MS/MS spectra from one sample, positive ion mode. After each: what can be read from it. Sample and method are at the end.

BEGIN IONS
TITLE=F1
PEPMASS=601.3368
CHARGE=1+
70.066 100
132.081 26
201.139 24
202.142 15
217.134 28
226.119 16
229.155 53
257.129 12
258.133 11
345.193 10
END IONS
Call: C30H45N6O7+; most likely C30H44N6O7 as [M+H]+. No structure assigned. Class: Polypeptides. Observed at 9.5 min.
Annotated peaks: m/z 70.066 C4H8N+; m/z 132.081 C9H10N+; m/z 201.139 C13H17N2+; m/z 217.134 C13H17N2O+; m/z 226.119 C10H16N3O3+; m/z 229.155 C11H21N2O3+; m/z 257.129 C15H17N2O2+; m/z 258.133 C10H18N4O4+•

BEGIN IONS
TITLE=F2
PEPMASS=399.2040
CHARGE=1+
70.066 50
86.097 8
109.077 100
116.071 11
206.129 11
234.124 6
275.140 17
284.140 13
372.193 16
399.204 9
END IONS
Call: C21H27N4O4+; most likely C21H26N4O4 as [M+H]+. No structure assigned. Class: Carboxylic acids and derivatives. Observed at 9.5 min.
Annotated peaks: m/z 70.066 C4H8N+; m/z 86.097 C5H12N+; m/z 109.077 C6H9N2+; m/z 116.071 C5H10NO2+; m/z 206.129 C11H16N3O+; m/z 234.124 C12H16N3O2+; m/z 275.140 C15H19N2O3+; m/z 284.140 C16H18N3O2+; m/z 372.193 C20H26N3O4+; m/z 399.204 precursor

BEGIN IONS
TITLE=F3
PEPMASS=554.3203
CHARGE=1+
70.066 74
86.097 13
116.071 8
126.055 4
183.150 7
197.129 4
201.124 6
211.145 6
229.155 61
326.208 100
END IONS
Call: C26H44N5O8+; most likely C26H43N5O8 as [M+H]+. No structure assigned. Class: Polypeptides. Observed at 9.6 min.
Annotated peaks: m/z 70.066 C4H8N+; m/z 86.097 C5H12N+; m/z 116.071 C5H10NO2+; m/z 126.055 C6H8NO2+; m/z 183.150 C10H19N2O+; m/z 197.129 C10H17N2O2+; m/z 201.124 C9H17N2O3+; m/z 211.145 C11H19N2O2+; m/z 229.155 C11H21N2O3+; m/z 326.208 C16H28N3O4+
Ranked candidates for C26H43N5O8 [M+H]+: CCC(C)C(NC(=O)C1CCCN1C(=O)C1CCCN1C(=O)C(NC(=O)C(N)CC(=O)O)C(C)CC)C(=O)O (in silico) (11%); something else (89%)

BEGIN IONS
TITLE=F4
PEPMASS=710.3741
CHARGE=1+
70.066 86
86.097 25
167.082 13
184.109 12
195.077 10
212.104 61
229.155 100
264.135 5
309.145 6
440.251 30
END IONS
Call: C32H52N7O11+; most likely C32H51N7O11 as [M+H]+. No structure assigned. Class: Peptidomimetics. Observed at 9.6 min.
Annotated peaks: m/z 70.066 C4H8N+; m/z 86.097 C5H12N+; m/z 167.082 C8H11N2O2+; m/z 184.109 C8H14N3O2+; m/z 195.077 C9H11N2O3+; m/z 212.104 C9H14N3O3+; m/z 229.155 C11H21N2O3+; m/z 264.135 C13H18N3O3+; m/z 309.145 C15H21N2O5+

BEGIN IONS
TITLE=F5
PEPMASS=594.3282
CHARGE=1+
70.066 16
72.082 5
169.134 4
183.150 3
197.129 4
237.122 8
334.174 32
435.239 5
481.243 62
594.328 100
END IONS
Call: C30H45N5NaO6+; most likely C30H45N5O6 as [M+Na]+. No structure assigned. Observed at 9.6 min.
Annotated peaks: m/z 70.066 C4H8N+; m/z 72.082 C4H10N+; m/z 169.134 C9H17N2O+; m/z 183.150 C10H19N2O+; m/z 197.129 C10H17N2O2+; m/z 237.122 C10H18N2NaO3+; m/z 435.239 C23H32N4NaO3+; m/z 481.243 C24H34N4NaO5+; m/z 594.328 precursor
Ranked candidates for C30H45N5O6 [M+Na]+: CCC(C)C(NC(=O)C(Cc1ccccc1)NC(=O)C1CCCN1C(=O)C1CCCN1C(=O)C(N)C(C)C)C(=O)O (in silico) (9%); CC(C)CC(NC(=O)C(Cc1ccccc1)NC(=O)C1CCCN1C(=O)C1CCCN1C(=O)C(N)C(C)C)C(=O)O (8%); something else (83%)

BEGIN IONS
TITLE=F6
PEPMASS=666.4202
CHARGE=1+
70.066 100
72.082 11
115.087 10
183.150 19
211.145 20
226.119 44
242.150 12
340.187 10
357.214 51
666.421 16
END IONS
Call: C32H56N7O8+; most likely C32H55N7O8 as [M+H]+. No structure assigned. Observed at 9.7 min.
Annotated peaks: m/z 70.066 C4H8N+; m/z 72.082 C4H10N+; m/z 115.087 C5H11N2O+; m/z 183.150 C10H19N2O+; m/z 211.145 C11H19N2O2+; m/z 226.119 C10H16N3O3+; m/z 242.150 C11H20N3O3+; m/z 340.187 C16H26N3O5+; m/z 357.214 C16H29N4O5+; m/z 666.421 precursor

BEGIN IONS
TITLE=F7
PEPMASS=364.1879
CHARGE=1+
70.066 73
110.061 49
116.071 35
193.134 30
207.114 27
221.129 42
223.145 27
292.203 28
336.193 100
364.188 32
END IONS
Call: Ion formula C18H26N3O5+; adduct and structure open. Observed at 9.7 min.
Annotated peaks: m/z 70.066 C4H8N+; m/z 110.061 C6H8NO+; m/z 116.071 C5H10NO2+; m/z 193.134 C11H17N2O+; m/z 207.114 C11H15N2O2+; m/z 221.129 C12H17N2O2+; m/z 223.145 C12H19N2O2+; m/z 292.203 C16H26N3O2+; m/z 336.193 C17H26N3O4+; m/z 364.188 precursor

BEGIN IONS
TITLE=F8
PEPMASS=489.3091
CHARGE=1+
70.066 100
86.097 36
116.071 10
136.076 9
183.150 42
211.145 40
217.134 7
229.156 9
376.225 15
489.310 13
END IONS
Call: C26H41N4O5+; most likely C26H40N4O5 as [M+H]+. No structure assigned. Class: Polypeptides. Observed at 9.7 min.
Annotated peaks: m/z 70.066 C4H8N+; m/z 86.097 C5H12N+; m/z 116.071 C5H10NO2+; m/z 136.076 C8H10NO+; m/z 183.150 C10H19N2O+; m/z 211.145 C11H19N2O2+; m/z 217.134 C13H17N2O+; m/z 229.156 C11H21N2O3+; m/z 376.225 C20H30N3O4+; m/z 489.310 precursor
Ranked candidates for C26H40N4O5 [M+H]+: CCC(C)C(NC(=O)C(NC(=O)C1CCCN1C(=O)C(N)Cc1ccccc1)C(C)CC)C(=O)O (in silico) (8%); CCC(C)C(NC(=O)C1CCCN1C(=O)C(N)Cc1ccccc1)C(=O)NC(CC(C)C)C(=O)O (in silico) (4%); CCC(C)C(NC(=O)C(CC(C)C)NC(=O)C1CCCN1C(=O)C(N)Cc1ccccc1)C(=O)O (in silico) (3%); something else (85%)

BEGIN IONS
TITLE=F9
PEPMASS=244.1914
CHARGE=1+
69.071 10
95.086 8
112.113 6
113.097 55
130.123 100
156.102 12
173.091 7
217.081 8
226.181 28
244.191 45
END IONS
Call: C13H26NO3+; most likely C13H25NO3 as [M+H]+. No structure assigned. Observed at 9.7 min.
Annotated peaks: m/z 69.071 C5H9+; m/z 95.086 C7H11+; m/z 112.113 C7H14N+; m/z 113.097 C7H13O+; m/z 130.123 C7H16NO+; m/z 156.102 C8H14NO2+; m/z 226.181 C13H24NO2+; m/z 244.191 precursor
Ranked candidates for C13H25NO3 [M+H]+: 6-hydroxy-N-(6-oxoheptyl)hexanamide, CC(=O)CCCCCNC(=O)CCCCCO (50%); something else (50%)

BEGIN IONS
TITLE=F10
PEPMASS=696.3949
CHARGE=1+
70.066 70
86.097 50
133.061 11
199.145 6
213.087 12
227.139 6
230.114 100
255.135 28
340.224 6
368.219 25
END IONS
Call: Unassigned. Observed at 9.7 min.

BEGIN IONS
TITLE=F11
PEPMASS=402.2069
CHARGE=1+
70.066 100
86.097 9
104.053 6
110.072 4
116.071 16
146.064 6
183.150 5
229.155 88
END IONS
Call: C18H32N3O5S+; most likely C18H31N3O5S as [M+H]+. No structure assigned. Class: Carboxylic acids and derivatives. Observed at 9.8 min.
Annotated peaks: m/z 70.066 C4H8N+; m/z 86.097 C5H12N+; m/z 104.053 C4H10NS+; m/z 110.072 C5H8N3+; m/z 116.071 C5H10NO2+; m/z 146.064 C6H12NOS+; m/z 183.150 C10H19N2O+; m/z 229.155 C11H21N2O3+

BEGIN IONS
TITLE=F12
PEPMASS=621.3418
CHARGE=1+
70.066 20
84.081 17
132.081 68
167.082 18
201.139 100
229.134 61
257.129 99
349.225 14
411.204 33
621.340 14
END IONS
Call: C33H45N6O6+; most likely C33H44N6O6 as [M+H]+. No structure assigned. Class: Carboxylic acids and derivatives. Observed at 9.9 min.
Annotated peaks: m/z 70.066 C4H8N+; m/z 84.081 C5H10N+; m/z 132.081 C9H10N+; m/z 167.082 C8H11N2O2+; m/z 201.139 C13H17N2+; m/z 229.134 C14H17N2O+; m/z 257.129 C15H17N2O2+; m/z 349.225 C18H29N4O3+; m/z 411.204 C22H27N4O4+; m/z 621.340 precursor

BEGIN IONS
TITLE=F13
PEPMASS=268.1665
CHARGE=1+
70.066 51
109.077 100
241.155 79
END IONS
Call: C13H22N3O3+; most likely C13H21N3O3 as [M+H]+. No structure assigned. Class: Carboxylic acids and derivatives. Observed at 9.9 min.
Annotated peaks: m/z 70.066 C4H8N+; m/z 109.077 C6H9N2+; m/z 241.155 C12H21N2O3+
Ranked candidates for C13H21N3O3 [M+H]+: CC(C)CC(NC(=O)C1CCCN1CC#N)C(=O)O (in silico) (13%); something else (87%)

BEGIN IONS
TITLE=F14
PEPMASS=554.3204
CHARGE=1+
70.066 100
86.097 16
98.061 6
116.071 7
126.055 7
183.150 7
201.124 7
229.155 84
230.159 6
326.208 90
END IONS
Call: C26H44N5O8+; most likely C26H43N5O8 as [M+H]+. No structure assigned. Observed at 9.9 min.
Annotated peaks: m/z 70.066 C4H8N+; m/z 86.097 C5H12N+; m/z 98.061 C5H8NO+; m/z 116.071 C5H10NO2+; m/z 126.055 C6H8NO2+; m/z 183.150 C10H19N2O+; m/z 201.124 C9H17N2O3+; m/z 229.155 C11H21N2O3+; m/z 326.208 C16H28N3O4+
Ranked candidates for C26H43N5O8 [M+H]+: CCC(C)C(NC(=O)C1CCCN1C(=O)C1CCCN1C(=O)C(NC(=O)C(N)CC(=O)O)C(C)CC)C(=O)O (in silico) (11%); something else (89%)

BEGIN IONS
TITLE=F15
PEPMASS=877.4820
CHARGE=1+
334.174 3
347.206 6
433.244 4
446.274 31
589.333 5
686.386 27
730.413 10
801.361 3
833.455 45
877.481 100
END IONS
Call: C43H66N8NaO10+; most likely C43H66N8O10 as [M+Na]+. No structure assigned. Class: Polypeptides. Observed at 10.0 min.
Annotated peaks: m/z 334.174 C12H24N5O6+; m/z 686.386 C32H53N7NaO8+; m/z 730.413 C34H57N7NaO9+; m/z 833.455 C41H62N8NaO9+; m/z 877.481 precursor
Ranked candidates for C43H66N8O10 [M+Na]+: CC(C)C(NC(=O)C(NC(=O)C1CCCN1C(=O)C(N)C(C)O)C(C)C)C(=O)NC(C(=O)N1CCCC1C(=O)N1CCCC1C(=O)NC(Cc1ccccc1)C(=O)O)C(C)C (48%); something else (52%)

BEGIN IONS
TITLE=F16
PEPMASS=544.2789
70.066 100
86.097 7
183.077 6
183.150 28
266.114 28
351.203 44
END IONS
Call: Not annotated. Observed at 10.0 min.

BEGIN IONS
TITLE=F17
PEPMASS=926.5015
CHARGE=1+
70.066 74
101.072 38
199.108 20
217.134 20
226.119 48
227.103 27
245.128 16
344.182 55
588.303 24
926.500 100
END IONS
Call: C45H68N9O12+; most likely C45H67N9O12 as [M+H]+. No structure assigned. Class: Carboxylic acids and derivatives. Observed at 10.0 min.
Annotated peaks: m/z 70.066 C4H8N+; m/z 101.072 C4H9N2O+; m/z 199.108 C9H15N2O3+; m/z 217.134 C13H17N2O+; m/z 226.119 C10H16N3O3+; m/z 227.103 C10H15N2O4+; m/z 245.128 C12H15N5O+•; m/z 344.182 C15H26N3O6+; m/z 926.500 precursor

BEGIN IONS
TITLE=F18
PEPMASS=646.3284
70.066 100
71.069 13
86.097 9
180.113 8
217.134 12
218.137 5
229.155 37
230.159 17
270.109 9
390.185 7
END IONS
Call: No confident match or formula. Observed at 10.0 min.

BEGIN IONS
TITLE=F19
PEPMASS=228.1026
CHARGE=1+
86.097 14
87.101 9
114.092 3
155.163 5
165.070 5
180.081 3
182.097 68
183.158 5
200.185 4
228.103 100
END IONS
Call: Ion formula C14H14NO2+; adduct and structure open. Observed at 10.1 min.
Annotated peaks: m/z 165.070 C13H9+; m/z 180.081 C13H10N+; m/z 182.097 C13H12N+; m/z 228.103 precursor

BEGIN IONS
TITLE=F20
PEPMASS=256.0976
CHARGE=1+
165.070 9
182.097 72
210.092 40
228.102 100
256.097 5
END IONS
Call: C15H14NO3+; most likely C15H13NO3 as [M+H]+. No structure assigned. Observed at 10.1 min.
Annotated peaks: m/z 165.070 C13H9+; m/z 182.097 C13H12N+; m/z 210.092 C14H12NO+; m/z 228.102 C14H14NO2+; m/z 256.097 precursor
Ranked candidates for C15H13NO3 [M+H]+: O=Cc1ccc2n1C(Cc1ccccc1)C(=O)OC2 (31%); something else (69%)

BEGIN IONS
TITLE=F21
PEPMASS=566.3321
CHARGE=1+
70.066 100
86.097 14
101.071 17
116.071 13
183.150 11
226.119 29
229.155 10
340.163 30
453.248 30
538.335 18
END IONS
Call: C26H44N7O7+; most likely C26H43N7O7 as [M+H]+. No structure assigned. Class: Carboxylic acids and derivatives. Observed at 10.1 min.
Annotated peaks: m/z 70.066 C4H8N+; m/z 86.097 C5H12N+; m/z 101.071 C4H9N2O+; m/z 116.071 C5H10NO2+; m/z 183.150 C10H19N2O+; m/z 226.119 C10H16N3O3+; m/z 229.155 C11H21N2O3+; m/z 340.163 C14H22N5O5+; m/z 453.248 C20H33N6O6+

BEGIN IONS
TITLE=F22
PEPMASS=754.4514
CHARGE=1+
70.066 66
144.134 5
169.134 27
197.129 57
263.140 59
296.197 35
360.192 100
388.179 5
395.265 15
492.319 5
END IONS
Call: C39H60N7O8+; most likely C39H59N7O8 as [M+H]+. No structure assigned. Class: Polypeptides. Observed at 10.1 min.
Annotated peaks: m/z 70.066 C4H8N+; m/z 169.134 C9H17N2O+; m/z 197.129 C10H17N2O2+; m/z 263.140 C14H19N2O3+; m/z 296.197 C15H26N3O3+; m/z 360.192 C19H26N3O4+; m/z 388.179 C22H22N5O2+; m/z 395.265 C19H39O8+; m/z 492.319 C25H42N5O5+
Ranked candidates for C39H59N7O8 [M+H]+: CC(C)C(NC(=O)C1CCCN1)C(=O)NC(C(=O)NC(C(=O)N1CCCC1C(=O)N1CCCC1C(=O)NC(Cc1ccccc1)C(=O)O)C(C)C)C(C)C (in silico) (8%); CC(C)C(N)C(=O)N1CCCC1C(=O)NC(C(=O)NC(C(=O)N1CCCC1C(=O)N1CCCC1C(=O)NC(Cc1ccccc1)C(=O)O)C(C)C)C(C)C (in silico) (4%); something else (88%)

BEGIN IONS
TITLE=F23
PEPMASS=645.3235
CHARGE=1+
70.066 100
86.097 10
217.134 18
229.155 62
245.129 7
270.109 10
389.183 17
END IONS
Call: C31H45N6O9+; most likely C31H44N6O9 as [M+H]+. No structure assigned. Class: Polypeptides. Observed at 10.1 min.
Annotated peaks: m/z 70.066 C4H8N+; m/z 86.097 C5H12N+; m/z 217.134 C13H17N2O+; m/z 229.155 C11H21N2O3+; m/z 245.129 C14H17N2O2+; m/z 270.109 C11H16N3O5+

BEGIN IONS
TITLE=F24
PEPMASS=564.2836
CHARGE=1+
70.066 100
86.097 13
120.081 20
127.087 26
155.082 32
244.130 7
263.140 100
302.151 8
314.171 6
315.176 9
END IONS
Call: C30H38N5O6+; most likely C30H37N5O6 as [M+H]+. No structure assigned. Class: Polypeptides. Observed at 10.2 min.
Annotated peaks: m/z 70.066 C4H8N+; m/z 86.097 C5H12N+; m/z 120.081 C8H10N+; m/z 127.087 C6H11N2O+; m/z 155.082 C7H11N2O2+; m/z 244.130 C10H18N3O4+; m/z 263.140 C14H19N2O3+; m/z 302.151 C16H20N3O3+; m/z 315.176 C23H23O+
Ranked candidates for C30H37N5O6 [M+H]+: NCC(=O)N1CCCC1C(=O)NC(Cc1ccccc1)C(=O)N1CCCC1C(=O)NC(Cc1ccccc1)C(=O)O (in silico) (22%); something else (78%)

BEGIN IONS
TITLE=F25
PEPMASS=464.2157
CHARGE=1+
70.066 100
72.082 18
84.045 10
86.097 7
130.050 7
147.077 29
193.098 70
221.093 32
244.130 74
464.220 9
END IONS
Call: C21H30N5O7+; most likely C21H29N5O7 as [M+H]+. No structure assigned. Observed at 10.2 min.
Annotated peaks: m/z 70.066 C4H8N+; m/z 72.082 C4H10N+; m/z 84.045 C4H6NO+; m/z 86.097 C5H12N+; m/z 130.050 C5H8NO3+; m/z 147.077 C5H11N2O3+; m/z 193.098 C10H13N2O2+; m/z 221.093 C11H13N2O3+; m/z 244.130 C10H18N3O4+; m/z 464.220 precursor
Ranked candidates for C21H29N5O7 [M+H]+: NCC(=O)NC(Cc1ccc(O)cc1)C(=O)N1CCCC1C(=O)NC(CCC(N)=O)C(=O)O (in silico) (16%); something else (84%)

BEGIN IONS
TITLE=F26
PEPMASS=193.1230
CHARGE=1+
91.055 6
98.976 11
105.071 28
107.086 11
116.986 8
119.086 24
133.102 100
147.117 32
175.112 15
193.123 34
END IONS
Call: Ion formula C12H17O2+; adduct and structure open. Observed at 10.3 min.
Annotated peaks: m/z 91.055 C7H7+; m/z 105.071 C8H9+; m/z 107.086 C8H11+; m/z 119.086 C9H11+; m/z 133.102 C10H13+; m/z 147.117 C11H15+; m/z 175.112 C12H15O+; m/z 193.123 precursor

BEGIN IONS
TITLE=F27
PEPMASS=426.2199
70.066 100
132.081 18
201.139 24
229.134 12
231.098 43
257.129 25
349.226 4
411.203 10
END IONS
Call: Unknown. Observed at 10.3 min.

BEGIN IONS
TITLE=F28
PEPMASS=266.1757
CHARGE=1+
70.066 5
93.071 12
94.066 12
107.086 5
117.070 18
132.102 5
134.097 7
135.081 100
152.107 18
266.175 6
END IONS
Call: Ion formula C15H24NO3+; adduct and structure open. Observed at 10.3 min.
Annotated peaks: m/z 70.066 C4H8N+; m/z 93.071 C7H9+; m/z 94.066 C6H8N+; m/z 107.086 C8H11+; m/z 117.070 C9H9+; m/z 132.102 C6H14NO2+; m/z 134.097 C9H12N+; m/z 135.081 C9H11O+; m/z 152.107 C9H14NO+; m/z 266.175 precursor

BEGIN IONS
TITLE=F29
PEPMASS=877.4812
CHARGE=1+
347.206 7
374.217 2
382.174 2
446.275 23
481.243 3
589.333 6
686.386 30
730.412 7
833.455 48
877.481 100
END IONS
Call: C43H66N8NaO10+; most likely C43H66N8O10 as [M+Na]+. No structure assigned. Class: Polypeptides. Observed at 10.3 min.
Annotated peaks: m/z 686.386 C32H53N7NaO8+; m/z 730.412 C34H57N7NaO9+; m/z 833.455 C41H62N8NaO9+; m/z 877.481 precursor
Ranked candidates for C43H66N8O10 [M+Na]+: CC(C)C(NC(=O)C(NC(=O)C1CCCN1C(=O)C(N)C(C)O)C(C)C)C(=O)NC(C(=O)N1CCCC1C(=O)N1CCCC1C(=O)NC(Cc1ccccc1)C(=O)O)C(C)C (48%); something else (52%)

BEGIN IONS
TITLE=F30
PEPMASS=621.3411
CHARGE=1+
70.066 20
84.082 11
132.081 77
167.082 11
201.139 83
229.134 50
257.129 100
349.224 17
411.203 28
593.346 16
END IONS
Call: C33H45N6O6+; most likely C33H44N6O6 as [M+H]+. No structure assigned. Class: Carboxylic acids and derivatives. Observed at 10.3 min.
Annotated peaks: m/z 70.066 C4H8N+; m/z 84.082 C5H10N+; m/z 132.081 C9H10N+; m/z 167.082 C8H11N2O2+; m/z 201.139 C13H17N2+; m/z 229.134 C14H17N2O+; m/z 257.129 C15H17N2O2+; m/z 349.224 C18H29N4O3+; m/z 411.203 C22H27N4O4+; m/z 593.346 C32H45N6O5+

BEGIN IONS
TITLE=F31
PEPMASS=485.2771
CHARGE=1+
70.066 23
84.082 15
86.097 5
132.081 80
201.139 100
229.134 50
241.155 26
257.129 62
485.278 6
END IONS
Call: C26H37N4O5+; most likely C26H36N4O5 as [M+H]+. No structure assigned. Class: Carboxylic acids and derivatives. Observed at 10.4 min.
Annotated peaks: m/z 70.066 C4H8N+; m/z 84.082 C5H10N+; m/z 86.097 C5H12N+; m/z 132.081 C9H10N+; m/z 201.139 C13H17N2+; m/z 229.134 C14H17N2O+; m/z 241.155 C12H21N2O3+; m/z 257.129 C15H17N2O2+; m/z 485.278 precursor

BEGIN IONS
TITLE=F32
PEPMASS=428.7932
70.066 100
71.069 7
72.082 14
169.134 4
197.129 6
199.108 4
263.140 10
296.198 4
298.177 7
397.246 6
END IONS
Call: No confident match or formula. Observed at 10.4 min.

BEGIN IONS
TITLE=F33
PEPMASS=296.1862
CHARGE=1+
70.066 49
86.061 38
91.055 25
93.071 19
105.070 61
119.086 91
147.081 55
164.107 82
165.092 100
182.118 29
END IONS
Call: Ion formula C16H26NO4+; adduct and structure open. Observed at 10.4 min.
Annotated peaks: m/z 70.066 C4H8N+; m/z 86.061 C4H8NO+; m/z 91.055 C7H7+; m/z 93.071 C7H9+; m/z 105.070 C8H9+; m/z 119.086 C9H11+; m/z 147.081 C10H11O+; m/z 164.107 C10H14NO+; m/z 165.092 C10H13O2+; m/z 182.118 C10H16NO2+

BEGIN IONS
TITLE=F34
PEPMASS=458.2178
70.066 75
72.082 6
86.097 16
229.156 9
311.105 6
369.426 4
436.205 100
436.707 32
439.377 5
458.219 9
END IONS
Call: No confident match or formula. Observed at 10.4 min.

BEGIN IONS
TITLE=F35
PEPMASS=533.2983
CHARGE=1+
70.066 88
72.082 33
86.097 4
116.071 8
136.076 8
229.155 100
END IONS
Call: C27H41N4O7+; most likely C27H40N4O7 as [M+H]+. No structure assigned. Class: Carboxylic acids and derivatives. Observed at 10.4 min.
Annotated peaks: m/z 70.066 C4H8N+; m/z 72.082 C4H10N+; m/z 86.097 C5H12N+; m/z 116.071 C5H10NO2+; m/z 136.076 C8H10NO+; m/z 229.155 C11H21N2O3+

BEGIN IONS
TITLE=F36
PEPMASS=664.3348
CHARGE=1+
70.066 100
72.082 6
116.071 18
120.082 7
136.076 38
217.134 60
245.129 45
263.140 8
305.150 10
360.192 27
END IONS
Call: C35H46N5O8+; most likely C35H45N5O8 as [M+H]+. No structure assigned. Observed at 10.5 min.
Annotated peaks: m/z 70.066 C4H8N+; m/z 72.082 C4H10N+; m/z 116.071 C5H10NO2+; m/z 120.082 C8H10N+; m/z 136.076 C8H10NO+; m/z 217.134 C13H17N2O+; m/z 245.129 C14H17N2O2+; m/z 263.140 C14H19N2O3+; m/z 305.150 C16H21N2O4+; m/z 360.192 C19H26N3O4+
Ranked candidates for C35H45N5O8 [M+H]+: CC(=O)NC(C(=O)NC(Cc1ccc(O)cc1)C(=O)N1CCCC1C(=O)NC(Cc1ccccc1)C(=O)N1CCCC1C(=O)O)C(C)C (in silico) (13%); something else (87%)

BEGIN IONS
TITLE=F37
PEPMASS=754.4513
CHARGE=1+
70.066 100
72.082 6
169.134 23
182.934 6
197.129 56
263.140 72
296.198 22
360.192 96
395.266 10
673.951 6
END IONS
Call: C39H60N7O8+; most likely C39H59N7O8 as [M+H]+. No structure assigned. Observed at 10.5 min.
Annotated peaks: m/z 70.066 C4H8N+; m/z 72.082 C4H10N+; m/z 169.134 C9H17N2O+; m/z 197.129 C10H17N2O2+; m/z 263.140 C14H19N2O3+; m/z 296.198 C15H26N3O3+; m/z 360.192 C19H26N3O4+
Ranked candidates for C39H59N7O8 [M+H]+: CC(C)C(NC(=O)C1CCCN1)C(=O)NC(C(=O)NC(C(=O)N1CCCC1C(=O)N1CCCC1C(=O)NC(Cc1ccccc1)C(=O)O)C(C)C)C(C)C (in silico) (8%); CC(C)C(N)C(=O)N1CCCC1C(=O)NC(C(=O)NC(C(=O)N1CCCC1C(=O)N1CCCC1C(=O)NC(Cc1ccccc1)C(=O)O)C(C)C)C(C)C (in silico) (4%); something else (88%)

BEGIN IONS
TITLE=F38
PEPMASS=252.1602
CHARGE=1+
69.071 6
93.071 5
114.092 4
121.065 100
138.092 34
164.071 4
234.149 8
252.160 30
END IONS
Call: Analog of 3-hydroxypentanoyl tyramine (CCC(O)CC(=O)NCCc1ccc(O)cc1); mass difference +14.0157, +CH2. That gives C14H21NO3 ([M+H]+). Reads as one more CH2 (methylated form or homolog). Observed at 10.5 min.
Annotated peaks: m/z 69.071 C5H9+; m/z 93.071 C7H9+; m/z 114.092 C6H12NO+; m/z 121.065 C8H9O+; m/z 138.092 C8H12NO+; m/z 164.071 C9H10NO2+; m/z 234.149 C14H20NO2+; m/z 252.160 precursor

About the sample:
Species: Bacillus amyloliquefaciens
MS platform: Q Exactive
Preparation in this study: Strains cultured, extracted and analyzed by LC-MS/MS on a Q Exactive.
Strain: GZYCT-4
Dataset: Tiny Earth JGI strains Batch 1
MassIVE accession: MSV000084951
